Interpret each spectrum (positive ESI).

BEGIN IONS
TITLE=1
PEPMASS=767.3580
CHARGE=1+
195.1129 254 C10H15N2O2+
227.1029 347 C10H15N2O4+
278.1143 161
296.1247 286
296.1617 295
324.1560 999
340.1872 98
393.1782 120
409.2460 181
437.2405 254
522.2195 525
552.2673 98
569.2934 565
635.3038 140 C29H43N6O10+
END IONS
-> Likely formula C33H50N8O13 ([M+H]+, ion C33H51N8O13+). Likely class: Polypeptides. Estimated probability 0.93. tR 198 s.

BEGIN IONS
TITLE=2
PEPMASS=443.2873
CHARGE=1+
70.0651 999 C4H8N+
72.0807 51 C4H10N+
86.0964 461 C5H12N+
98.0600 48 C5H8NO+
183.1493 823 C10H19N2O+
211.1442 489 C11H19N2O2+
215.1391 98 C10H19N2O3+
233.1498 87 C10H21N2O4+
312.1922 96 C15H26N3O4+
324.2282 60 C17H30N3O3+
330.2024 251 C15H28N3O5+
443.2845 73 precursor
END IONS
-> Likely formula C21H38N4O6 ([M+H]+, ion C21H39N4O6+). Likely class: Polypeptides. Estimated probability 0.99. tR 202 s.
Candidates for C21H38N4O6 [M+H]+, with the chance of each: CCC(C)C(N)C(=O)N1CCCC1C(=O)NC(C(=O)NC(C(=O)O)C(C)O)C(C)CC (in silico), p=0.06 | CCC(C)C(N)C(=O)N1CCCC1C(=O)NC(CC(C)C)C(=O)NC(C(=O)O)C(C)O (in silico), p=0.04 | none of these, p=0.90

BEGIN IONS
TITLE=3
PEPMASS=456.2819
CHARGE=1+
70.0648 999 C4H8N+
72.0805 120 C4H10N+
84.0441 76 C4H6NO+
84.0805 72 C5H10N+
86.0961 280 C5H12N+
115.0863 188 C5H11N2O+
129.1020 95 C6H13N2O+
183.1491 189 C10H19N2O+
187.1076 230 C8H15N2O3+
197.1648 180 C11H21N2O+
198.1237 117 C9H16N3O2+
225.1600 254 C12H21N2O2+
226.1189 460 C10H16N3O3+
229.1549 76 C11H21N2O3+
END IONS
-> Likely formula C21H37N5O6 ([M+H]+, ion C21H38N5O6+). Estimated probability 0.97. tR 208 s.

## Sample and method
Organism: Escherichia coli
Mass spectrometer: Orbitrap ID-X
This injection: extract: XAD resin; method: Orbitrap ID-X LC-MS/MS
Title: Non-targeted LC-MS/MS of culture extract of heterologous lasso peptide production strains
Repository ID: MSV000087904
